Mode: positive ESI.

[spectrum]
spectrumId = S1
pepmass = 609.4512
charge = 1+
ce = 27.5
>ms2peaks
609.4515 [100%] [C39H61O5+ precursor]
67.0551 [27%] [C5H7+]
81.0706 [26%] [C6H9+]
95.0861 [24%] [C7H11+]
93.0704 [19%] [C7H9+]
169.1014 [19%] [C13H13+]
55.0551 [17%] [C4H7+]
183.1170 [17%] [C14H15+]
119.0858 [17%] [C9H11+]
105.0703 [16%] [C8H9+]
91.0548 [16%] [C7H7+]
145.1013 [16%] [C11H13+]
79.0549 [16%] [C6H7+]
131.0857 [16%] [C10H11+]
517.4047 [16%] [C36H53O2+ (C3H8O3 lost)]
591.4410 [15%] [C39H59O4+ (H2O lost)]
155.0857 [15%] [C12H11+]
157.1014 [14%] [C12H13+]
Ion formula C39H61O5+; adduct and structure open. Estimated probability 0.95.

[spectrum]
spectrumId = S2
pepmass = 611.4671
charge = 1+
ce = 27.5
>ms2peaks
611.4671 [100%] [C39H63O5+ precursor]
81.0706 [57%] [C6H9+]
67.0551 [57%] [C5H7+]
95.0861 [39%] [C7H11+]
79.0549 [39%] [C6H7+]
93.0705 [38%] [C7H9+]
91.0548 [34%] [C7H7+]
105.0704 [32%] [C8H9+]
131.0858 [24%] [C10H11+]
119.0859 [24%] [C9H11+]
55.0551 [23%] [C4H7+]
107.0860 [23%] [C8H11+]
145.1013 [21%] [C11H13+]
275.2008 [20%] [C18H27O2+]
69.0707 [20%] [C5H9+]
133.1014 [20%] [C10H13+]
121.1014 [17%] [C9H13+]
147.1170 [17%] [C11H15+]
Ion formula C39H63O5+; adduct and structure open. Estimated probability 0.99.

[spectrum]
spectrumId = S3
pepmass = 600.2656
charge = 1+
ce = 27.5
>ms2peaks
193.0862 [100%] [C11H13O3+]
179.0705 [92%] [C10H11O3+]
197.0811 [81%] [C10H13O4+]
147.0443 [63%] [C9H7O2+]
163.0755 [61%] [C10H11O2+]
131.0493 [47%] [C9H7O+]
161.0600 [44%] [C10H9O2+]
347.1493 [39%] [C19H23O6+]
175.0755 [38%] [C11H11O2+]
151.0755 [37%] [C9H11O2+]
119.0496 [34%] [C8H7O+]
167.0704 [33%] [C9H11O3+]
137.0599 [31%] [C8H9O2+]
91.0549 [30%] [C7H7+]
85.0291 [30%] [C4H5O2+]
149.0599 [26%] [C9H9O2+]
133.0650 [23%] [C9H9O+]
105.0704 [23%] [C8H9+]
Likely formula C28H38O13 ([M+NH4]+, ion C28H42NO13+). Estimated probability 0.99.

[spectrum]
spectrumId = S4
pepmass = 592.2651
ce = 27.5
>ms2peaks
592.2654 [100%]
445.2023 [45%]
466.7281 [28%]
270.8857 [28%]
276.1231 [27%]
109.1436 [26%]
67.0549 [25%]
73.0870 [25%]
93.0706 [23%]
Unknown.

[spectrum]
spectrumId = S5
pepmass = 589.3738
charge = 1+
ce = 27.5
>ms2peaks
291.1955 [100%] [C18H27O3+]
67.0551 [85%] [C5H7+]
79.0550 [79%] [C6H7+]
81.0706 [77%] [C6H9+]
93.0705 [73%] [C7H9+]
91.0548 [72%] [C7H7+]
105.0704 [62%] [C8H9+]
95.0496 [52%] [C6H7O+]
281.1751 [44%] [C16H25O4+]
147.1169 [43%] [C11H15+]
95.0861 [43%] [C7H11+]
273.1852 [41%] [C18H25O2+]
109.0653 [40%] [C7H9O+]
119.0860 [40%] [C9H11+]
107.0860 [38%] [C8H11+]
135.0806 [34%] [C9H11O+]
133.1013 [32%] [C10H13+]
113.0601 [30%] [C6H9O2+]
Ion formula C34H53O8+; adduct and structure open. Estimated probability 0.95.

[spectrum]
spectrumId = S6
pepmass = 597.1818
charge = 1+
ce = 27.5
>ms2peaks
85.0291 [100%] [C4H5O2+]
71.0500 [69%] [C4H7O+]
123.0444 [45%] [C7H7O2+]
69.0344 [35%] [C4H5O+]
347.0759 [27%] [C17H15O8+]
129.0550 [27%] [C6H9O3+]
391.1018 [24%] [C19H19O9+]
195.0288 [22%] [C9H7O5+]
305.0656 [20%] [C15H13O7+]
135.0441 [20%] [C8H7O2+]
245.0450 [17%] [C13H9O5+]
451.1228 [16%] [C21H23O11+ (C6H10O4 lost)]
219.0288 [16%] [C11H7O5+]
415.1016 [16%] [C21H19O9+ (C6H14O6 lost)]
153.0184 [14%] [C7H5O4+]
57.0343 [14%] [C3H5O+]
287.0548 [14%] [C15H11O6+]
301.0703 [14%] [C16H13O6+]
Likely formula C27H32O15 ([M+H]+, ion C27H33O15+). Likely class: Flavonoids. Estimated probability 0.98.

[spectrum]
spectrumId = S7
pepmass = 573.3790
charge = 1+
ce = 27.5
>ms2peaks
93.0705 [100%] [C7H9+]
81.0706 [99%] [C6H9+]
79.0550 [99%] [C6H7+]
67.0551 [98%] [C5H7+]
91.0548 [87%] [C7H7+]
105.0704 [83%] [C8H9+]
275.2007 [61%] [C18H27O2+]
95.0861 [61%] [C7H11+]
119.0859 [47%] [C9H11+]
573.3784 [47%] [C34H53O7+ precursor]
107.0860 [44%] [C8H11+]
293.2110 [42%] [C18H29O3+]
97.0654 [41%] [C6H9O+]
55.0552 [38%] [C4H7+]
147.1169 [37%] [C11H15+]
69.0707 [37%] [C5H9+]
281.1749 [32%] [C16H25O4+]
133.1015 [31%] [C10H13+]
Ion formula C34H53O7+; adduct and structure open. Estimated probability 0.95.

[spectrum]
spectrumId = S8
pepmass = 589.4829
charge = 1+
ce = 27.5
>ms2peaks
313.2737 [100%] [C19H37O3+]
259.2058 [98%] [C18H27O+]
105.0703 [57%] [C8H9+]
119.0859 [55%] [C9H11+]
91.0548 [54%] [C7H7+]
95.0861 [51%] [C7H11+]
57.0708 [51%] [C4H9+]
67.0551 [50%] [C5H7+]
333.2422 [50%] [C21H33O3+]
81.0705 [49%] [C6H9+]
147.1169 [48%] [C11H15+]
241.1949 [45%] [C18H25+]
93.0705 [43%] [C7H9+]
133.1013 [42%] [C10H13+]
161.1326 [39%] [C12H17+]
79.0549 [36%] [C6H7+]
71.0863 [36%] [C5H11+]
131.0857 [24%] [C10H11+]
Likely formula C37H64O5 ([M+H]+, ion C37H65O5+). Likely class: Glycerolipids. Estimated probability 0.92.

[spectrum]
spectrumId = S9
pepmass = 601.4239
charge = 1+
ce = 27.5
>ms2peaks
221.1537 [100%] [C14H21O2+]
119.0859 [61%] [C9H11+]
105.0703 [54%] [C8H9+]
93.0705 [53%] [C7H9+]
165.0912 [47%] [C10H13O2+]
145.1014 [41%] [C11H13+]
81.0705 [41%] [C6H9+]
91.0548 [39%] [C7H7+]
95.0860 [39%] [C7H11+]
601.4260 [39%] [C40H57O4+ precursor]
67.0551 [38%] [C5H7+]
107.0860 [35%] [C8H11+]
121.1015 [32%] [C9H13+]
133.1014 [29%] [C10H13+]
79.0549 [28%] [C6H7+]
131.0859 [24%] [C10H11+]
157.1015 [24%] [C12H13+]
159.1171 [23%] [C12H15+]
Ion formula C40H57O4+; adduct and structure open. Estimated probability 0.99.

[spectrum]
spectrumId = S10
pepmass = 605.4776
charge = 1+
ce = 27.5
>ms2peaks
81.0706 [100%] [C6H9+]
275.2009 [74%] [C18H27O2+]
67.0551 [73%] [C5H7+]
95.0861 [61%] [C7H11+]
313.2738 [51%] [C19H37O3+]
57.0708 [47%] [C4H9+]
91.0548 [44%] [C7H7+]
105.0703 [44%] [C8H9+]
79.0549 [40%] [C6H7+]
93.0704 [38%] [C7H9+]
119.0858 [38%] [C9H11+]
605.4781 [35%] [C37H65O6+ precursor]
55.0551 [32%] [C4H7+]
109.1016 [32%] [C8H13+]
71.0864 [30%] [C5H11+]
69.0707 [30%] [C5H9+]
349.2378 [29%] [C21H33O4+]
107.0860 [27%] [C8H11+]
Ion formula C37H65O6+; adduct and structure open. Estimated probability 0.94.

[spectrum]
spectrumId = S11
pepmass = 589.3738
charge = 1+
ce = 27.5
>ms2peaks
291.1956 [100%] [C18H27O3+]
571.3631 [77%] [C34H51O7+ (H2O lost)]
79.0550 [70%] [C6H7+]
67.0551 [66%] [C5H7+]
93.0705 [65%] [C7H9+]
81.0706 [64%] [C6H9+]
91.0549 [60%] [C7H7+]
105.0704 [48%] [C8H9+]
95.0861 [36%] [C7H11+]
281.1752 [36%] [C16H25O4+]
55.0552 [34%] [C4H7+]
69.0707 [32%] [C5H9+]
119.0860 [28%] [C9H11+]
107.0861 [27%] [C8H11+]
147.1170 [23%] [C11H15+]
95.0498 [22%] [C6H7O+]
97.1017 [22%] [C7H13+]
365.2322 [21%] [C21H33O5+]
Ion formula C34H53O8+; adduct and structure open. Estimated probability 0.95.

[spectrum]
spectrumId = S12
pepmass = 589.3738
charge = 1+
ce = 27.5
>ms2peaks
291.1954 [100%] [C18H27O3+]
571.3624 [68%] [C34H51O7+ (H2O lost)]
79.0550 [61%] [C6H7+]
67.0551 [56%] [C5H7+]
93.0705 [53%] [C7H9+]
91.0548 [52%] [C7H7+]
81.0706 [51%] [C6H9+]
105.0704 [37%] [C8H9+]
281.1746 [35%] [C16H25O4+]
55.0551 [30%] [C4H7+]
95.0861 [27%] [C7H11+]
69.0707 [27%] [C5H9+]
119.0858 [26%] [C9H11+]
273.1852 [23%] [C18H25O2+]
147.1169 [22%] [C11H15+]
107.0861 [22%] [C8H11+]
95.0497 [21%] [C6H7O+]
171.1164 [16%] [C13H15+]
Ion formula C34H53O8+; adduct and structure open. Estimated probability 0.95.

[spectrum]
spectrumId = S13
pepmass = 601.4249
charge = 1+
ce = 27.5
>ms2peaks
105.0704 [100%] [C8H9+]
119.0859 [89%] [C9H11+]
121.1015 [74%] [C9H13+]
107.0860 [70%] [C8H11+]
93.0705 [70%] [C7H9+]
145.1014 [68%] [C11H13+]
91.0549 [60%] [C7H7+]
157.1014 [54%] [C12H13+]
133.1014 [53%] [C10H13+]
167.1069 [45%] [C10H15O2+]
81.0707 [43%] [C6H9+]
131.0857 [42%] [C10H11+]
79.0550 [40%] [C6H7+]
143.0859 [39%] [C11H11+]
95.0862 [38%] [C7H11+]
159.1171 [36%] [C12H15+]
171.1169 [35%] [C13H15+]
67.0551 [34%] [C5H7+]
Ion formula C40H57O4+; adduct and structure open. Likely class: Prenol lipids. Estimated probability 0.99.

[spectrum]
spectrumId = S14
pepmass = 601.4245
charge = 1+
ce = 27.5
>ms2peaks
105.0703 [100%] [C8H9+]
119.0859 [91%] [C9H11+]
93.0705 [77%] [C7H9+]
121.1015 [76%] [C9H13+]
107.0860 [69%] [C8H11+]
145.1013 [67%] [C11H13+]
91.0548 [63%] [C7H7+]
81.0706 [59%] [C6H9+]
157.1014 [53%] [C12H13+]
133.1012 [51%] [C10H13+]
131.0858 [47%] [C10H11+]
167.1068 [44%] [C10H15O2+]
79.0549 [41%] [C6H7+]
67.0551 [39%] [C5H7+]
95.0861 [37%] [C7H11+]
143.0858 [36%] [C11H11+]
109.1016 [35%] [C8H13+]
159.1169 [34%] [C12H15+]
Ion formula C40H57O4+; adduct and structure open. Estimated probability 0.99.

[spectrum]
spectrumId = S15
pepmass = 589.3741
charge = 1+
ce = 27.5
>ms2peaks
291.1956 [100%] [C18H27O3+]
67.0551 [90%] [C5H7+]
95.0497 [79%] [C6H7O+]
109.0652 [78%] [C7H9O+]
79.0550 [76%] [C6H7+]
113.0602 [61%] [C6H9O2+]
91.0549 [60%] [C7H7+]
93.0705 [59%] [C7H9+]
81.0706 [56%] [C6H9+]
281.1752 [54%] [C16H25O4+]
273.1852 [54%] [C18H25O2+]
135.0806 [49%] [C9H11O+]
105.0704 [46%] [C8H9+]
57.0344 [33%] [C3H5O+]
95.0862 [32%] [C7H11+]
119.0859 [27%] [C9H11+]
85.0655 [27%] [C5H9O+]
131.0858 [26%] [C10H11+]
Ion formula C34H53O8+; adduct and structure open. Estimated probability 0.95.

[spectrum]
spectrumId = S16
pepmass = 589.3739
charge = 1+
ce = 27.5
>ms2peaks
291.1957 [100%] [C18H27O3+]
67.0551 [76%] [C5H7+]
95.0498 [69%] [C6H7O+]
91.0549 [60%] [C7H7+]
79.0550 [60%] [C6H7+]
109.0653 [58%] [C7H9O+]
93.0705 [54%] [C7H9+]
81.0706 [51%] [C6H9+]
113.0602 [47%] [C6H9O2+]
105.0705 [46%] [C8H9+]
273.1855 [44%] [C18H25O2+]
135.0807 [43%] [C9H11O+]
281.1750 [36%] [C16H25O4+]
95.0861 [28%] [C7H11+]
107.0861 [27%] [C8H11+]
57.0344 [27%] [C3H5O+]
119.0859 [26%] [C9H11+]
571.3636 [26%] [C34H51O7+ (H2O lost)]
Ion formula C34H53O8+; adduct and structure open. Estimated probability 0.95.

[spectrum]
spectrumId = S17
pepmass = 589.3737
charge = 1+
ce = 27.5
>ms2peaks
91.0548 [100%] [C7H7+]
81.0706 [91%] [C6H9+]
67.0551 [87%] [C5H7+]
93.0705 [87%] [C7H9+]
79.0550 [85%] [C6H7+]
105.0703 [71%] [C8H9+]
291.1957 [69%] [C18H27O3+]
133.1013 [49%] [C10H13+]
119.0859 [47%] [C9H11+]
571.3642 [41%] [C34H51O7+ (H2O lost)]
273.1853 [40%] [C18H25O2+]
107.0861 [39%] [C8H11+]
281.1751 [39%] [C16H25O4+]
95.0861 [37%] [C7H11+]
55.0552 [35%] [C4H7+]
109.1016 [34%] [C8H13+]
253.1434 [33%] [C14H21O4+]
147.1169 [31%] [C11H15+]
Ion formula C34H53O8+; adduct and structure open. Estimated probability 0.95.

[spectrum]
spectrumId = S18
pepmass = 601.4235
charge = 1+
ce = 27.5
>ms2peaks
221.1540 [100%] [C14H21O2+]
119.0859 [47%] [C9H11+]
165.0912 [44%] [C10H13O2+]
93.0705 [39%] [C7H9+]
601.4316 [39%] [C40H57O4+ precursor]
105.0704 [38%] [C8H9+]
81.0706 [34%] [C6H9+]
67.0551 [26%] [C5H7+]
91.0549 [26%] [C7H7+]
95.0862 [25%] [C7H11+]
121.1014 [24%] [C9H13+]
79.0550 [24%] [C6H7+]
145.1014 [24%] [C11H13+]
107.0861 [22%] [C8H11+]
133.1012 [21%] [C10H13+]
147.0807 [21%] [C10H11O+]
157.1017 [20%] [C12H13+]
291.1946 [19%]
Ion formula C40H57O4+; adduct and structure open. Likely class: Prenol lipids. Estimated probability 1.00.

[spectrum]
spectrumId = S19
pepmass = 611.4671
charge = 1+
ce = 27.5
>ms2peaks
611.4674 [100%] [C39H63O5+ precursor]
67.0551 [24%] [C5H7+]
81.0706 [24%] [C6H9+]
79.0550 [19%] [C6H7+]
95.0861 [18%] [C7H11+]
93.0705 [17%] [C7H9+]
131.0857 [15%] [C10H11+]
145.1014 [15%] [C11H13+]
105.0704 [15%] [C8H9+]
91.0548 [14%] [C7H7+]
119.0859 [13%] [C9H11+]
143.0858 [13%] [C11H11+]
55.0552 [12%] [C4H7+]
157.1014 [12%] [C12H13+]
117.0703 [12%] [C9H9+]
133.1014 [11%] [C10H13+]
69.0707 [10%] [C5H9+]
107.0860 [10%] [C8H11+]
Ion formula C39H63O5+; adduct and structure open. Estimated probability 0.99.

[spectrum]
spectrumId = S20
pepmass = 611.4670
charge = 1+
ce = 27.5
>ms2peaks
611.4672 [100%] [C39H63O5+ precursor]
81.0706 [45%] [C6H9+]
67.0551 [42%] [C5H7+]
93.0704 [35%] [C7H9+]
95.0861 [32%] [C7H11+]
79.0549 [32%] [C6H7+]
105.0703 [30%] [C8H9+]
91.0548 [30%] [C7H7+]
119.0859 [25%] [C9H11+]
131.0856 [22%] [C10H11+]
107.0860 [21%] [C8H11+]
145.1012 [21%] [C11H13+]
55.0551 [19%] [C4H7+]
133.1013 [19%] [C10H13+]
121.1015 [18%] [C9H13+]
159.1171 [17%] [C12H15+]
259.2060 [17%] [C18H27O+]
147.1170 [17%] [C11H15+]
Ion formula C39H63O5+; adduct and structure open. Estimated probability 0.99.

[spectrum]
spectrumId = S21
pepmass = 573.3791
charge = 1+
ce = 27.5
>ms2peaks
275.2008 [100%] [C18H27O2+]
105.0704 [96%] [C8H9+]
79.0550 [88%] [C6H7+]
97.0654 [83%] [C6H9O+]
81.0706 [82%] [C6H9+]
93.0705 [78%] [C7H9+]
91.0549 [76%] [C7H7+]
67.0551 [74%] [C5H7+]
95.0861 [61%] [C7H11+]
55.0188 [48%] [C3H3O+]
555.3674 [42%] [C34H51O6+ (H2O lost)]
119.0859 [41%] [C9H11+]
281.1747 [40%] [C16H25O4+]
133.1013 [40%] [C10H13+]
69.0707 [37%] [C5H9+]
55.0552 [32%] [C4H7+]
147.1171 [31%] [C11H15+]
107.0860 [29%] [C8H11+]
Ion formula C34H53O7+; adduct and structure open. Estimated probability 0.95.

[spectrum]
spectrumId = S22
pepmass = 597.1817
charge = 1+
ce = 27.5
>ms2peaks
85.0291 [100%] [C4H5O2+]
71.0499 [87%] [C4H7O+]
69.0344 [59%] [C4H5O+]
123.0444 [57%] [C7H7O2+]
347.0767 [34%] [C17H15O8+]
415.1038 [33%] [C21H19O9+ (C6H14O6 lost)]
195.0289 [32%] [C9H7O5+]
135.0442 [30%] [C8H7O2+]
129.0549 [23%] [C6H9O3+]
329.0664 [22%] [C17H13O7+]
391.1027 [22%] [C19H19O9+]
451.1225 [21%]
219.0290 [21%] [C11H7O5+]
165.0188 [20%] [C8H5O4+]
373.0924 [19%] [C19H17O8+]
245.0448 [19%] [C13H9O5+]
263.0544 [19%]
397.0940 [18%]
Likely formula C27H32O15 ([M+H]+, ion C27H33O15+). Likely class: Flavonoids. Estimated probability 1.00.

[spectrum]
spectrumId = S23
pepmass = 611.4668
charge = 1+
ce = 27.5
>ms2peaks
67.0551 [100%] [C5H7+]
81.0706 [99%] [C6H9+]
611.4674 [94%] [C39H63O5+ precursor]
275.2007 [87%] [C18H27O2+]
79.0549 [68%] [C6H7+]
95.0861 [66%] [C7H11+]
105.0703 [64%] [C8H9+]
93.0705 [59%] [C7H9+]
91.0547 [59%] [C7H7+]
107.0860 [43%] [C8H11+]
69.0707 [41%] [C5H9+]
133.1013 [41%] [C10H13+]
119.0858 [38%] [C9H11+]
55.0551 [30%] [C4H7+]
145.1012 [26%] [C11H13+]
109.1016 [23%] [C8H13+]
131.0857 [22%] [C10H11+]
97.0653 [21%] [C6H9O+]
Ion formula C39H63O5+; adduct and structure open. Estimated probability 0.99.

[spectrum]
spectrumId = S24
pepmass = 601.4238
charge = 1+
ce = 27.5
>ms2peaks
105.0704 [100%] [C8H9+]
119.0860 [89%] [C9H11+]
121.1015 [87%] [C9H13+]
93.0705 [84%] [C7H9+]
107.0860 [75%] [C8H11+]
145.1014 [73%] [C11H13+]
91.0549 [59%] [C7H7+]
157.1015 [58%] [C12H13+]
133.1016 [53%] [C10H13+]
167.1070 [49%] [C10H15O2+]
143.0857 [48%] [C11H11+]
131.0858 [46%] [C10H11+]
95.0861 [44%] [C7H11+]
81.0707 [43%] [C6H9+]
67.0551 [39%] [C5H7+]
159.1171 [37%] [C12H15+]
109.1017 [36%] [C8H13+]
79.0549 [35%] [C6H7+]
Ion formula C40H57O4+; adduct and structure open. Likely class: Prenol lipids. Estimated probability 0.99.

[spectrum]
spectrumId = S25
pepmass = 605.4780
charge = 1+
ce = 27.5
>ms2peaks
275.2009 [100%] [C18H27O2+]
81.0706 [90%] [C6H9+]
67.0551 [84%] [C5H7+]
57.0708 [66%] [C4H9+]
313.2739 [63%] [C19H37O3+]
95.0862 [61%] [C7H11+]
79.0550 [53%] [C6H7+]
91.0549 [43%] [C7H7+]
71.0864 [41%] [C5H11+]
349.2375 [40%] [C21H33O4+]
105.0704 [39%] [C8H9+]
605.4855 [38%] [C37H65O6+ precursor]
93.0705 [36%] [C7H9+]
69.0707 [36%] [C5H9+]
587.4684 [35%] [C37H63O5+ (H2O lost)]
55.0552 [32%] [C4H7+]
107.0860 [32%] [C8H11+]
119.0859 [31%] [C9H11+]
Ion formula C37H65O6+; adduct and structure open. Estimated probability 0.94.

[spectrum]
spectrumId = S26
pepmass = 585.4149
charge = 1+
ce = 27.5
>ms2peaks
567.4048 [100%] [C36H55O5+ (H2O lost)]
585.4140 [64%] [C36H57O6+ precursor]
67.0551 [59%] [C5H7+]
81.0706 [58%] [C6H9+]
93.0705 [53%] [C7H9+]
91.0549 [50%] [C7H7+]
105.0705 [49%] [C8H9+]
79.0549 [43%] [C6H7+]
95.0862 [43%] [C7H11+]
119.0858 [38%] [C9H11+]
131.0858 [37%] [C10H11+]
145.1015 [33%] [C11H13+]
107.0860 [32%] [C8H11+]
69.0708 [30%] [C5H9+]
55.0552 [28%] [C4H7+]
143.0856 [28%] [C11H11+]
169.1014 [27%] [C13H13+]
171.1172 [26%] [C13H15+]
Ion formula C36H57O6+; adduct and structure open. Estimated probability 0.94.

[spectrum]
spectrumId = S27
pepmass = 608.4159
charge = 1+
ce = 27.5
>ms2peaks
91.0549 [100%] [C7H7+]
105.0704 [100%] [C8H9+]
81.0706 [76%] [C6H9+]
79.0550 [76%] [C6H7+]
67.0551 [67%] [C5H7+]
93.0705 [64%] [C7H9+]
119.0859 [63%] [C9H11+]
95.0861 [50%] [C7H11+]
69.0707 [44%] [C5H9+]
133.1014 [44%] [C10H13+]
131.0859 [37%] [C10H11+]
275.2006 [36%] [C18H27O2+]
276.2043 [34%]
107.0859 [31%] [C8H11+]
147.1170 [31%] [C11H15+]
548.2371 [30%]
55.0551 [29%] [C4H7+]
117.0702 [27%] [C9H9+]
Likely formula C34H54O8 ([M+NH4]+, ion C34H58NO8+). Estimated probability 0.91.

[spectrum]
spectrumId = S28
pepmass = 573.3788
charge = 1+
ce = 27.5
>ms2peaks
79.0550 [100%] [C6H7+]
91.0549 [88%] [C7H7+]
93.0705 [80%] [C7H9+]
275.2007 [78%] [C18H27O2+]
81.0706 [75%] [C6H9+]
67.0551 [74%] [C5H7+]
105.0704 [66%] [C8H9+]
119.0859 [48%] [C9H11+]
107.0861 [45%] [C8H11+]
147.1170 [42%] [C11H15+]
95.0862 [42%] [C7H11+]
281.1749 [39%] [C16H25O4+]
55.0552 [37%] [C4H7+]
97.0654 [34%] [C6H9O+]
133.1013 [31%] [C10H13+]
555.3693 [30%] [C34H51O6+ (H2O lost)]
55.0188 [29%] [C3H3O+]
145.1014 [29%] [C11H13+]
Ion formula C34H53O7+; adduct and structure open. Estimated probability 0.95.

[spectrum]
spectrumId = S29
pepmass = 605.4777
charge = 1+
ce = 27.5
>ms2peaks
81.0706 [100%] [C6H9+]
275.2008 [98%] [C18H27O2+]
67.0551 [80%] [C5H7+]
95.0861 [67%] [C7H11+]
57.0708 [58%] [C4H9+]
313.2737 [54%] [C19H37O3+]
79.0550 [52%] [C6H7+]
105.0704 [49%] [C8H9+]
349.2377 [46%] [C21H33O4+]
91.0548 [45%] [C7H7+]
93.0704 [45%] [C7H9+]
55.0551 [40%] [C4H7+]
71.0863 [37%] [C5H11+]
107.0860 [36%] [C8H11+]
587.4692 [35%] [C37H63O5+ (H2O lost)]
69.0707 [35%] [C5H9+]
119.0860 [34%] [C9H11+]
109.1016 [30%] [C8H13+]
Ion formula C37H65O6+; adduct and structure open. Estimated probability 0.94.

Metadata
Source given for the study: Saraca dives
Mass spectrometer: Q Exactive
Dataset: Reference metabolome of Saraca dives, several tissues, redundant spectra removed
